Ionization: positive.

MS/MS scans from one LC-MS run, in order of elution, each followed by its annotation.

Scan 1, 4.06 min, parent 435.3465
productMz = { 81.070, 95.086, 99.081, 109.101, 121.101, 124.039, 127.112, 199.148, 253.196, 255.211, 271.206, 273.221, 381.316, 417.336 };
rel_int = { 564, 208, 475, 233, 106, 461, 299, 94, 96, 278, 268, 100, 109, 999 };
annotation = ["C6H9+", "C7H11+", "C6H11O+", "C8H13+", "C9H13+", "", "C8H15O+", "C15H19+", "", "", "", "C19H29O+", "C27H41O+ loss of 3 H2O", "C27H45O3+ loss of H2O"]
Assignment: Ion formula C27H47O4+; adduct and structure open. Likely class: Steroids and steroid derivatives. (p = 1.00)

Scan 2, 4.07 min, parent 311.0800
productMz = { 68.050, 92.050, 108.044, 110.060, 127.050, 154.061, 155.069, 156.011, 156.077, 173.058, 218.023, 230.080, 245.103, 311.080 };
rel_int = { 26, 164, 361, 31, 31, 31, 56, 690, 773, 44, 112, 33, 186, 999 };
annotation = ["", "C6H6N+", "C6H6NO+", "C6H8NO+", "C5H7N2O2+", "C6H8N3O2+", "", "C6H6NO2S+", "C6H10N3O2+", "", "C6H8N3O4S+ loss of C6H7N", "", "C12H13N4O2+ loss of H2O2S", "C12H15N4O4S+ precursor"]
Assignment: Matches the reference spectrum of Sulfadimethoxine. Formula C12H14N4O4S, ion [M+H]+, structure COc1cc(NS(=O)(=O)c2ccc(N)cc2)nc(OC)n1. Ambiguous: Sulfadoxine (COc1ncnc(NS(=O)(=O)c2ccc(N)cc2)c1OC) fits too. (Benzenoids / Benzene and substituted derivatives)

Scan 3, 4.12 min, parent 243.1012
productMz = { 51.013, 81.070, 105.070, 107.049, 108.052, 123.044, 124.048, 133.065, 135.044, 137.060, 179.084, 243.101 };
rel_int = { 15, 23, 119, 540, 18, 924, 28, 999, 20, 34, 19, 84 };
annotation = ["", "C6H9+", "C8H9+", "C7H7O+ hydroxybenzyl", "", "C7H7O2+", "", "C9H9O+", "C8H7O2+", "C8H9O2+", "", "C15H15O3+ precursor"]
Assignment: C15H14O3, seen as [M+H]+. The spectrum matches Equol, Oc1ccc(C2COc3cc(O)ccc3C2)cc1 (MSI level 2). (Isoflavonoids)

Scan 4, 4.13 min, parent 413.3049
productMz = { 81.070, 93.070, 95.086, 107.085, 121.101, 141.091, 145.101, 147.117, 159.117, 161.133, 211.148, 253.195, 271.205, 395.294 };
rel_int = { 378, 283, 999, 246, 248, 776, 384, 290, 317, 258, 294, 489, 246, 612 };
annotation = ["C6H9+", "C7H9+", "C7H11+", "C8H11+", "C9H13+", "C8H13O2+", "C11H13+", "C11H15+", "C12H15+", "C12H17+", "C16H19+", "C19H25+", "C19H27O+", "C27H39O2+ loss of H2O"]
Assignment: Formula only (level 4): ion C27H41O3+; adduct uncertain.

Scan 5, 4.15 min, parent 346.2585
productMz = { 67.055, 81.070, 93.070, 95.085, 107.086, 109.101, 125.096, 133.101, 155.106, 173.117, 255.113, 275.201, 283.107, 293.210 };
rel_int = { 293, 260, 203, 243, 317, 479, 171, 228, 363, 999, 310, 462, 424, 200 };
annotation = ["C5H7+", "C6H9+", "C7H9+", "C7H11+", "C8H11+", "C8H13+", "C8H13O+", "C10H13+", "C9H15O2+", "C9H17O3+", "", "C18H27O2+ loss of H9NO3", "", "C18H29O3+ loss of 2 H2O + NH3"]
Assignment: Ion C18H36NO5+, likely [M+NH4]+ of C18H32O5; structure open. Likely class: Fatty Acyls. (p = 0.96)

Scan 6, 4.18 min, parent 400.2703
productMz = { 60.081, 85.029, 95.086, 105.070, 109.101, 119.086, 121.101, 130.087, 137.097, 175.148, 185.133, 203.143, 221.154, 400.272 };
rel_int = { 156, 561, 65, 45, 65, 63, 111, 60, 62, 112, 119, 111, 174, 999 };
annotation = ["C3H10N+", "C4H5O2+", "C7H11+", "C8H9+", "C8H13+", "C9H11+", "C9H13+", "C6H12NO2+", "C9H13O+", "C13H19+", "C14H17+", "C14H19O+", "C14H21O2+", "C21H38NO6+ precursor"]
Assignment: [M+H]+ of CAR 14:2;O2, C21H37NO6 (rule-based lipid annotation).

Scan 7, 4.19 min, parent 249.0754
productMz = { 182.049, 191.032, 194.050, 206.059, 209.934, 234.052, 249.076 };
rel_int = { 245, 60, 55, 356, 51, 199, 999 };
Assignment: Unknown.

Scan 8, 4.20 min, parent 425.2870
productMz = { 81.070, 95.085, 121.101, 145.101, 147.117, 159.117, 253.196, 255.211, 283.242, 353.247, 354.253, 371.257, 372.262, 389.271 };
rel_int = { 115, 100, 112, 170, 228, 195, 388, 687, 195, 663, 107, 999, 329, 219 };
annotation = ["C6H9+", "C7H11+", "C9H13+", "C11H13+", "C11H15+", "C12H15+", "", "", "C21H31+", "C24H33O2+ loss of H8O4", "", "C24H35O3+ loss of 3 H2O", "", "C24H37O4+ loss of 2 H2O"]
Assignment: Ion C24H41O6+, likely [M+H]+ of C24H40O6; structure open. Likely class: Steroids and steroid derivatives. (p = 0.91)
